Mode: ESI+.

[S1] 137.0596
(55.018; 83) (C3H3O+ (C5H6O lost))|(67.055; 181) (C5H7+ (C3H2O2 lost))|(79.054; 190) (C6H7+ (C2H2O2 lost))|(81.070; 452) (C6H9+ (C2O2 lost))|(91.054; 308) (C7H7+ (CH2O2 lost))|(93.070; 82) (C7H9+ (CO2 lost))|(95.049; 81) (C6H7O+ (C2H2O lost))|(95.086; 82)|(109.065; 500) (C7H9O+ (CO lost))|(109.101; 91)|
(114.971; 68)|(119.049; 126) (C8H7O+ (H2O lost))|(122.036; 145) (C7H6O2+•)|(137.060; 1000) (precursor)
Annotation: The ion is C8H9O2+. Estimated probability 1.00. Retention time: 1.2 min.

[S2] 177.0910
(91.054; 191) (C7H7+ (C4H6O2 lost))|(93.070; 116) (C7H9+ (C4H4O2 lost))|(105.070; 247) (C8H9+ (C3H4O2 lost))|(107.086; 262) (C8H11+ (C3H2O2 lost))|(117.070; 56) (C9H9+ (C2H4O2 lost))|(121.065; 117) (C8H9O+ (C3H4O lost))|(121.101; 208)|(131.085; 684) (C10H11+ (CH2O2 lost))|(133.101; 193) (C10H13+ (CO2 lost))|(135.081; 201) (C9H11O+ (C2H2O lost))|
(149.060; 136) (C9H9O2+ (C2H4 lost))|(149.097; 425) (C10H13O+ (CO lost))|(159.080; 125) (C11H11O+ (H2O lost))|(177.091; 1000) (precursor)
Annotation: The ion is C11H13O2+. Estimated probability 1.00. Retention time: 1.2 min.

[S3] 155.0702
(72.937; 406)|(81.070; 319) (C6H9+ (C2H2O3 lost))|(90.948; 165)|(95.049; 267) (C6H7O+ (C2H4O2 lost))|(97.065; 252) (C6H9O+ (C2H2O2 lost))|(99.044; 260) (C5H7O2+ (C3H4O lost))|(109.065; 195) (C7H9O+ (CH2O2 lost))|(111.044; 1000) (C6H7O2+ (C2H4O lost))|(113.964; 579)|(123.044; 222) (C7H7O2+ (CH4O lost))|
(129.055; 328) (C6H9O3+ (C2H2 lost))|(131.974; 332)|(140.047; 521) (C7H8O3+•)|(155.070; 892) (precursor)
Annotation: C8H11O3+; most likely C8H10O3 as [M+H]+. No structure assigned. Estimated probability 0.94. Retention time: 1.2 min.
Structure candidates for C8H10O3 [M+H]+, most likely first: Syringol, COc1cccc(OC)c1O (0.38); 2,5-Dimethoxyphenol, COc1ccc(OC)c(O)c1 (0.06); 2,4-Dimethoxyphenol, COc1ccc(O)c(OC)c1 (0.04); none of these (0.52)

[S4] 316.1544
(55.055; 110) (C4H7+)|(83.049; 19) (C5H7O+)|(84.081; 30) (C5H10N+)|(101.060; 128) (C5H9O2+)|(159.066; 79) (C7H11O4+)|(176.091; 66) (C7H14NO4+)|(185.083; 64) (C12H11NO+•)|(216.102; 327) (C13H14NO2+)|(216.123; 278) (C10H18NO4+)|(251.056; 18)|
(284.129; 20) (C17H18NO3+ (CH4O lost))|(285.136; 87) (C17H19NO3+•)|(310.796; 18)|(316.154; 1000) (precursor)
Annotation: The ion is C18H22NO4+. Estimated probability 0.98. Retention time: 1.2 min.

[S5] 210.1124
(55.055; 74) (C4H7+)|(96.044; 807) (C5H6NO+)|(107.085; 51) (C8H11+)|(109.076; 129)|(110.060; 122) (C6H8NO+)|(147.092; 175)|(149.059; 61) (C9H9O2+ (C2H7NO lost))|(149.096; 131) (C10H13O+ (CH3NO2 lost))|(151.075; 75) (C9H11O2+ (C2H5NO lost))|(164.070; 49) (C9H10NO2+ (C2H6O lost))|
(164.107; 51) (C10H14NO+ (CH2O2 lost))|(167.070; 48) (C9H11O3+ (C2H5N lost))|(203.059; 55)|(210.112; 1000) (precursor)
Annotation: The ion is C11H16NO3+. Estimated probability 0.97. Retention time: 1.3 min.
Structure candidates for C11H15NO3 [M+H]+, most likely first: CN1C(=O)C2(C)C3CCC(O3)C2(C)C1=O (0.16); CC(C)(C)OC(=O)N1C(=O)C2C=CC1C2 (0.04); none of these (0.80)

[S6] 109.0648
(53.039; 130) (C4H5+ (C3H4O lost))|(55.018; 16)|(65.039; 14)|(67.055; 293) (C5H7+ (C2H2O lost))|(72.937; 45)|(79.054; 439) (C6H7+ (CH2O lost))|(80.058; 16)|(81.034; 131) (C5H5O+ (C2H4 lost))|(81.070; 601) (C6H9+ (CO lost))|(87.004; 48)|
(90.948; 16)|(91.054; 57) (C7H7+ (H2O lost))|(94.041; 43)|(109.065; 1000) (precursor)
Annotation: The ion is C7H9O+. Estimated probability 1.00. Retention time: 1.3 min.

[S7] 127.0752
(53.039; 199) (C4H5+ (C3H6O2 lost))|(57.034; 224) (C3H5O+ (C4H6O lost))|(69.034; 227) (C4H5O+ (C3H6O lost))|(71.049; 192) (C4H7O+ (C3H4O lost))|(79.054; 215) (C6H7+ (CH4O2 lost))|(81.034; 425) (C5H5O+ (C2H6O lost))|(81.070; 1000) (C6H9+ (CH2O2 lost))|(83.049; 277) (C5H7O+ (C2H4O lost))|(85.028; 306) (C4H5O2+ (C3H6 lost))|(85.065; 418) (C5H9O+ (C2H2O lost))|
(99.044; 404) (C5H7O2+ (C2H4 lost))|(109.028; 393)|(109.065; 369) (C7H9O+ (H2O lost))|(127.075; 301) (precursor)
Annotation: The ion is C7H11O2+. Estimated probability 1.00. Retention time: 1.4 min.

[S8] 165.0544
(67.055; 80) (C5H7+ (C4H2O3 lost))|(91.054; 114) (C7H7+ (C2H2O3 lost))|(95.049; 76) (C6H7O+ (C3H2O2 lost))|(95.085; 114)|(109.065; 71) (C7H9O+ (C2O2 lost))|(109.101; 137)|(119.049; 354) (C8H7O+ (CH2O2 lost))|(119.085; 217)|(123.080; 267)|(137.060; 137) (C8H9O2+ (CO lost))|
(137.096; 427)|(147.044; 1000) (C9H7O2+ (H2O lost))|(147.080; 250)|(165.055; 238) (precursor)
Annotation: The ion is C9H9O3+. Estimated probability 1.00. Retention time: 1.4 min.

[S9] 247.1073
(130.065; 93) (C9H8N+)|(132.081; 72) (C9H10N+)|(144.081; 138) (C10H10N+)|(146.060; 135) (C9H8NO+)|(156.081; 1000) (C11H10N+ (C2H5NO3 lost))|(168.081; 78) (C12H10N+ (CH5NO3 lost))|(170.060; 134) (C11H8NO+ (C2H7NO2 lost))|(174.091; 183) (C11H12NO+ (C2H3NO2 lost))|(184.075; 117) (C12H10NO+ (CH5NO2 lost))|(188.071; 154) (C11H10NO2+ (C2H5NO lost))|
(202.086; 86) (C12H12NO2+ (CH3NO lost))|(212.071; 65) (C13H10NO2+ (H2O + NH3 lost))|(229.097; 134) (C13H13N2O2+ (H2O lost))|(230.081; 293) (C13H12NO3+ (NH3 lost))
Annotation: C13H15N2O3+; most likely C13H14N2O3 as [M+H]+. No structure assigned. Estimated probability 0.95. Retention time: 1.4 min.
Structure candidates for C13H14N2O3 [M+H]+, most likely first: O=C(O)C1Cc2c([nH]c3ccccc23)C(CO)N1 (0.43); 2-amino-5-(1H-indol-3-yl)-4-oxopentanoic acid, NC(CC(=O)Cc1c[nH]c2ccccc12)C(=O)O (0.04); none of these (0.53)

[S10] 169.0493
(81.034; 85) (C5H5O+ (C3H4O3 lost))|(83.049; 134) (C5H7O+ (C3H2O3 lost))|(85.029; 108) (C4H5O2+ (C4H4O2 lost))|(97.065; 97) (C6H9O+ (C2O3 lost))|(109.028; 329) (C6H5O2+ (C2H4O2 lost))|(111.044; 85) (C6H7O2+ (C2H2O2 lost))|(123.080; 217)|(125.060; 178) (C7H9O2+ (CO2 lost))|(126.031; 205) (C6H6O3+•)|(128.950; 81)|
(141.054; 1000) (C7H9O3+ (CO lost))|(151.039; 99) (C8H7O3+ (H2O lost))|(151.075; 84)|(169.049; 502) (precursor)
Annotation: C8H9O4+; most likely C8H8O4 as [M+H]+. No structure assigned. Estimated probability 0.96. Retention time: 1.4 min.
Structure candidates for C8H8O4 [M+H]+, most likely first: 2,6-Dimethoxyquinone, COC1=CC(=O)C=C(OC)C1=O (0.18); 2,5-Dimethoxy-1,4-benzoquinone, COC1=CC(=O)C(OC)=CC1=O (0.14); 4,5-dimethoxycyclohexa-3,5-diene-1,2-dione, COC1=CC(=O)C(=O)C=C1OC (0.05); 3,5-dimethoxycyclohexa-3,5-diene-1,2-dione, COC1=CC(=O)C(=O)C(OC)=C1 (0.04); none of these (0.59)

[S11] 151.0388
(67.055; 104) (C5H7+ (C3O3 lost))|(79.054; 107) (C6H7+ (C2O3 lost))|(81.070; 66)|(95.049; 138) (C6H7O+ (C2O2 lost))|(95.085; 188)|(105.070; 262)|(108.045; 43)|(109.065; 179)|(110.060; 69)|(123.044; 982) (C7H7O2+ (CO lost))|
(123.080; 452)|(133.065; 97)|(134.096; 40)|(151.039; 1000) (precursor)
Annotation: The ion is C8H7O3+. Estimated probability 1.00. Retention time: 1.5 min.
Structure candidates, most likely first: 2,6-bis(hydroxymethyl)cyclohexa-2,5-diene-1,4-dione, O=C1C=C(CO)C(=O)C(CO)=C1 as [M+H-H2O]+ (0.07); 4-methyl-3,6-dioxocyclohexa-1,4-diene-1-carbaldehyde, CC1=CC(=O)C(C=O)=CC1=O as [M+H]+ (0.04); 3,5-dihydroxy-4,6-dimethylcyclohexa-3,5-diene-1,2-dione, CC1=C(O)C(=O)C(=O)C(C)=C1O as [M+H-H2O]+ (0.03); none of these (0.86)

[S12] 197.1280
(68.050; 21)|(70.065; 59) (C4H8N+)|(72.081; 60) (C4H10N+)|(84.081; 298) (C5H10N+)|(109.065; 26)|(130.086; 129) (C6H12NO2+ (C4H5N lost))|(134.096; 1000) (C9H12N+ (CH5NO2 lost))|(135.100; 45)|(137.060; 22)|(151.075; 50) (C9H11O2+ (CH6N2 lost))|
(151.111; 15)|(169.133; 76) (C9H17N2O+ (CO lost))|(180.102; 21)|(197.129; 369) (precursor)
Annotation: The ion is C10H17N2O2+. Likely class: Carboxylic acids and derivatives. Estimated probability 1.00. Retention time: 1.5 min.

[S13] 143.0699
(56.965; 33)|(57.034; 629) (C3H5O+ (C4H6O2 lost))|(59.049; 169) (C3H7O+ (C4H4O2 lost))|(71.049; 101) (C4H7O+ (C3H4O2 lost))|(72.938; 37)|(84.960; 346)|(85.028; 1000) (C4H5O2+ (C3H6O lost))|(97.065; 36)|(102.970; 47)|(115.054; 46)|
(117.069; 34)|(120.024; 120)|(128.062; 25)|(143.071; 138) (precursor)
Annotation: The ion is C7H11O3+. Estimated probability 1.00. Retention time: 1.5 min.

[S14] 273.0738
(68.997; 21)|(95.049; 21)|(111.008; 66) (C5H3O3+)|(123.044; 1000) (C7H7O2+)|(124.048; 18)|(135.044; 20)|(139.039; 18)|(147.044; 125) (C9H7O2+)|(151.039; 27)|(161.059; 18)|
(163.039; 67) (C9H7O3+)|(163.075; 57)|(189.055; 111) (C11H9O3+ (C4H4O2 lost))|(255.065; 25)
Annotation: The ion is C15H13O5+. Estimated probability 1.00. Retention time: 1.6 min.

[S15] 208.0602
(105.070; 22)|(119.086; 20)|(121.065; 17)|(123.044; 23)|(147.080; 21)|(149.059; 21)|(149.096; 138)|(161.060; 21)|(161.096; 39)|(162.055; 1000) (C9H8NO2+ (CH2O2 lost))|
(163.058; 42)|(189.127; 16)|(190.051; 48) (C10H8NO3+ (H2O lost))|(208.061; 46) (precursor)
Annotation: C10H10NO4+; most likely C10H9NO4 as [M+H]+. No structure assigned. Estimated probability 0.94. Retention time: 1.6 min.

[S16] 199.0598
(69.034; 145) (C4H5O+)|(74.097; 221)|(95.049; 260) (C6H7O+)|(100.076; 73)|(123.044; 89) (C7H7O2+ (C2H4O3 lost))|(140.047; 1000) (C7H8O3+•)|(143.085; 72)|(153.066; 65)|(155.070; 206) (C8H11O3+ (CO2 lost))|(156.094; 231)|
(171.117; 90)|(181.086; 137)|(181.101; 81)|(184.088; 64)
Annotation: C9H11O5+; most likely C9H10O5 as [M+H]+. No structure assigned. Likely class: Benzene and substituted derivatives. Estimated probability 0.99. Retention time: 1.6 min.
Structure candidates for C9H10O5 [M+H]+, most likely first: Syringic acid, COc1cc(C(=O)O)cc(OC)c1O (0.17); 3-Hydroxy-4,5-dimethoxybenzoic acid, COc1cc(C(=O)O)cc(O)c1OC (0.13); none of these (0.70)

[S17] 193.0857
(58.066; 220)|(91.054; 115) (C7H7+)|(95.049; 122) (C6H7O+ (C5H6O2 lost))|(105.070; 205) (C8H9+ (C3H4O3 lost))|(119.085; 601) (C9H11+ (C2H2O3 lost))|(133.065; 212) (C9H9O+ (C2H4O2 lost))|(133.101; 89)|(135.044; 948) (C8H7O2+ (C3H6O lost))|(146.059; 89)|(147.081; 347) (C10H11O+ (CH2O2 lost))|
(151.075; 330) (C9H11O2+ (C2H2O lost))|(161.060; 242) (C10H9O2+ (CH4O lost))|(175.075; 412) (C11H11O2+ (H2O lost))|(193.086; 1000) (precursor)
Annotation: The ion is C11H13O3+. Estimated probability 1.00. Retention time: 1.6 min.

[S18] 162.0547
(89.038; 5) (C7H5+ (C2H3NO2 lost))|(106.065; 7) (C7H8N+ (C2O2 lost))|(116.049; 63) (C8H6N+ (CH2O2 lost))|(134.060; 105) (C8H8NO+ (CO lost))|(144.044; 102) (C9H6NO+ (H2O lost))|(162.055; 1000) (precursor)
Annotation: The ion is C9H8NO2+. Estimated probability 1.00. Retention time: 1.6 min.

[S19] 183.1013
(71.049; 108) (C4H7O+)|(93.070; 42)|(95.085; 87)|(97.065; 47)|(99.044; 1000) (C5H7O2+ (C5H8O lost))|(123.080; 165) (C8H11O+ (C2H4O2 lost))|(125.060; 138) (C7H9O2+ (C3H6O lost))|(127.075; 190)|(137.096; 114) (C9H13O+ (CH2O2 lost))|(141.091; 75) (C8H13O2+ (C2H2O lost))|
(147.080; 42)|(155.107; 209) (C9H15O2+ (CO lost))|(165.091; 163) (C10H13O2+ (H2O lost))|(183.101; 514) (precursor)
Annotation: Level 3: related to the [M+H]+ ion of 4-Hydroxy-6-methyl-2-pyrone, Cc1cc(O)cc(=O)o1, with +C4H8 (+56.0626 Da). (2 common, 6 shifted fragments) That gives C10H14O3 ([M+H]+). The scaffold is a hypothesis. Retention time: 1.6 min.

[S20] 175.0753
(69.034; 60) (C4H5O+)|(91.054; 277) (C7H7+ (C4H4O2 lost))|(105.070; 164) (C8H9+ (C3H2O2 lost))|(116.063; 44) (C9H8+•)|(119.085; 372) (C9H11+ (C2O2 lost))|(129.070; 135) (C10H9+ (CH2O2 lost))|(131.086; 59) (C10H11+ (CO2 lost))|(132.958; 49)|(133.065; 45) (C9H9O+ (C2H2O lost))|(133.101; 165)|
(147.081; 172) (C10H11O+ (CO lost))|(157.101; 63)|(160.089; 40)|(175.075; 1000) (precursor)
Annotation: The ion is C11H11O2+. Likely class: Coumarins and derivatives. Estimated probability 1.00. Retention time: 1.7 min.

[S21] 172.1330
(69.070; 41) (C5H9+)|(70.065; 70) (C4H8N+)|(72.045; 108) (C3H6NO+)|(89.071; 138)|(95.086; 155) (C7H11+ (C2H7NO2 lost))|(109.101; 61) (C8H13+ (CH5NO2 lost))|(112.112; 1000) (C7H14N+ (C2H4O2 lost))|(126.128; 153) (C8H16N+ (CH2O2 lost))|(130.123; 109) (C7H16NO+ (C2H2O lost))|(130.966; 40)|
(145.101; 79)|(148.978; 117)|(154.123; 111) (C9H16NO+ (H2O lost))|(172.133; 410) (precursor)
Annotation: The ion is C9H18NO2+. Estimated probability 0.97. Retention time: 1.7 min.

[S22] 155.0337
(72.937; 213)|(90.948; 78)|(95.049; 123)|(97.028; 97) (C5H5O2+ (C2H2O2 lost))|(99.044; 117) (C5H7O2+ (C2O2 lost))|(109.028; 108) (C6H5O2+ (CH2O2 lost))|(109.065; 69)|(112.015; 125) (C5H4O3+•)|(113.964; 350)|(123.044; 83)|
(127.039; 1000) (C6H7O3+ (CO lost))|(131.974; 211)|(140.047; 199)|(155.034; 372) (precursor)
Annotation: C7H7O4+; most likely C7H6O4 as [M+H]+. No structure assigned. Estimated probability 0.95. Retention time: 1.7 min.

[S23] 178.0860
(91.054; 73) (C7H7+ (C3H5NO2 lost))|(105.070; 47) (C8H9+ (C2H3NO2 lost))|(117.057; 54)|(119.049; 102) (C8H7O+ (C2H5NO lost))|(119.085; 27) (C9H11+ (CHNO2 lost))|(131.086; 58)|(132.081; 128) (C9H10N+ (CH2O2 lost))|(133.101; 86)|(134.096; 126) (C9H12N+ (CO2 lost))|(147.044; 68) (C9H7O2+ (CH5N lost))|
(149.096; 52)|(160.076; 664) (C10H10NO+ (H2O lost))|(161.096; 52)|(178.086; 1000) (precursor)
Annotation: C10H12NO2+; most likely C10H11NO2 as [M+H]+. No structure assigned. Estimated probability 0.86. Retention time: 1.8 min.
Structure candidates for C10H11NO2 [M+H]+, most likely first: CN1CC23CC1C=CC2=CC(=O)O3 (0.06); 3-(methylaminomethyl)-3H-2-benzofuran-1-one, CNCC1OC(=O)c2ccccc21 (0.06); none of these (0.88)

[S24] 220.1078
(59.050; 63) (C3H7O+)|(81.070; 74) (C6H9+)|(85.029; 127) (C4H5O2+)|(87.044; 78) (C4H7O2+)|(97.029; 138) (C5H5O2+)|(104.058; 58)|(113.060; 121) (C6H9O2+)|(146.097; 257) (C10H12N+ (CH2N2O2 lost))|(177.091; 100)|(202.097; 978) (C11H12N3O+ (H2O lost))|
(203.155; 120)|(220.108; 1000) (precursor)
Annotation: The ion is C11H14N3O2+. Estimated probability 0.95. Retention time: 1.8 min.

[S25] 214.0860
(130.065; 34)|(144.081; 26)|(153.091; 18)|(154.065; 413) (C11H8N+ (C2H4O2 lost))|(155.071; 30)|(167.073; 24)|(168.081; 1000) (C12H10N+ (CH2O2 lost))|(169.087; 78)|(170.096; 53) (C12H12N+ (CO2 lost))|(172.076; 75) (C11H10NO+ (C2H2O lost))|
(196.076; 81) (C13H10NO+ (H2O lost))|(214.086; 238) (precursor)
Annotation: The ion is C13H12NO2+. Estimated probability 1.00. Retention time: 1.8 min.

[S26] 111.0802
(55.018; 192) (C3H3O+ (C4H8 lost))|(55.055; 864) (C4H7+ (C3H4O lost))|(67.055; 116) (C5H7+ (C2H4O lost))|(68.997; 75)|(69.070; 97) (C5H9+ (C2H2O lost))|(70.065; 86)|(70.942; 463)|(83.049; 299) (C5H7O+ (C2H4 lost))|(83.086; 582) (C6H11+ (CO lost))|(88.952; 256)|
(91.054; 99)|(93.034; 40)|(93.070; 155) (C7H9+ (H2O lost))|(111.080; 1000) (precursor)
Annotation: The ion is C7H11O+. Estimated probability 1.00. Retention time: 1.8 min.

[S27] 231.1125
(74.024; 38) (C2H4NO2+)|(102.055; 46) (C4H8NO2+)|(118.065; 29) (C8H8N+)|(130.065; 310) (C9H8N+ indolylmethyl (quinolinium))|(143.073; 30)|(144.081; 128) (C10H10N+ (C3H5NO2 lost))|(146.060; 288) (C9H8NO+ (C4H7NO lost))|(154.065; 62) (C11H8N+ (C2H7NO2 lost))|(158.096; 1000) (C11H12N+ (C2H3NO2 lost))|(159.101; 51)|
(168.081; 169) (C12H10N+ (CH5NO2 lost))|(188.070; 439) (C11H10NO2+ (C2H5N lost))|(214.086; 214) (C13H12NO2+ (NH3 lost))|(231.113; 103) (precursor)
Annotation: Tetrahydroharman-3-carboxylic acid, C13H14N2O2, [M+H]+, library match (level 2). SMILES CC1NC(C(=O)O)Cc2c1[nH]c1ccccc21 A positional isomer or stereoisomer could give the same spectrum. Retention time: 1.9 min.

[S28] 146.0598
(55.935; 26)|(72.081; 191)|(86.096; 27)|(91.054; 300) (C7H7+ (C2HNO lost))|(105.070; 102)|(117.070; 34)|(118.065; 1000) (C8H8N+ (CO lost))|(119.049; 269) (C8H7O+ (HCN lost))|(119.068; 59)|(119.085; 220)|
(122.019; 126)|(128.950; 144)|(129.069; 33)|(146.060; 373) (precursor)
Annotation: The ion is C9H8NO+. May be an in-source fragment. Estimated probability 1.00. Retention time: 1.9 min.

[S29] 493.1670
(154.912; 21)|(205.047; 1000) (C9H10NaO4+)|(206.050; 29)|(266.076; 187) (C11H15NaO6+•)|(493.167; 779) (precursor)
Annotation: C22H30NaO11+; most likely C22H30O11 as [M+Na]+. No structure assigned. Estimated probability 0.97. Retention time: 1.9 min.
Structure candidates for C22H30O11 [M+Na]+, most likely first: COc1cc(C(O)C(CO)Oc2c(OC)cc(C(O)C(O)CO)cc2OC)cc(OC)c1O (in silico) (0.18); none of these (0.82)

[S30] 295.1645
(55.055; 65) (C4H7+)|(83.049; 31) (C5H7O+)|(95.060; 19) (C5H7N2+)|(101.060; 87) (C5H9O2+)|(114.091; 33) (C6H12NO+)|(119.049; 10)|(131.118; 28) (C6H15N2O+)|(133.076; 36) (C8H9N2+)|(136.076; 266) (C8H10NO+)|(150.077; 9)|
(177.102; 17) (C10H13N2O+)|(195.113; 328) (C10H15N2O2+)|(196.116; 9)|(295.165; 1000) (precursor)
Annotation: The ion is C15H23N2O4+. Estimated probability 1.00. Retention time: 1.9 min.

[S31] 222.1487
(85.028; 31)|(87.044; 494) (C4H7O2+)|(95.049; 10)|(97.029; 39)|(136.112; 1000) (C9H14N+ (C4H6O2 lost))|(137.116; 43)|(163.075; 23)|(163.123; 23)|(177.090; 14)|(222.149; 995) (precursor)
Annotation: The ion is C13H20NO2+. Estimated probability 1.00. Retention time: 2.0 min.

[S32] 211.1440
(95.049; 30)|(98.060; 131) (C5H8NO+)|(99.044; 99) (C5H7O2+)|(116.071; 206) (C5H10NO2+ (C6H9N lost))|(119.085; 28)|(137.059; 33)|(150.091; 239) (C9H12NO+ (C2H7NO lost))|(165.139; 111) (C10H17N2+ (CH2O2 lost))|(168.102; 74) (C9H14NO2+ (C2H5N lost))|(176.071; 77)|
(193.133; 1000) (C11H17N2O+ (H2O lost))|(194.081; 31)|(194.136; 48)|(211.144; 734) (precursor)
Annotation: C11H19N2O2+; most likely C11H18N2O2 as [M+H]+. No structure assigned. Estimated probability 0.92. Retention time: 2.0 min.
Structure candidates for C11H18N2O2 [M+H]+, most likely first: 8-(1H-imidazol-5-yl)octanoic acid, O=C(O)CCCCCCCc1cnc[nH]1 (0.49); none of these (0.51)

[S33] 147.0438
(72.081; 14)|(84.044; 13)|(84.081; 20)|(91.054; 417) (C7H7+ (C2O2 lost))|(105.070; 207)|(117.070; 42)|(118.065; 245)|(119.049; 610) (C8H7O+ (CO lost))|(119.085; 423)|(120.053; 21)|
(128.951; 69)|(129.070; 41)|(130.029; 79)|(147.044; 1000) (precursor)
Annotation: The ion is C9H7O2+. May be an in-source fragment. Estimated probability 1.00. Retention time: 2.0 min.

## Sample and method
Organism or sample type: Homo sapiens
Instrument: Q Exactive
Material: stool
Extract: ethanol-water (9:1)
Time: visit 2
Treatment: sleep restriction/sleep loss
Method: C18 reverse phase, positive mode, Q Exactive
Dataset: ONR Primary - Stool
Accession: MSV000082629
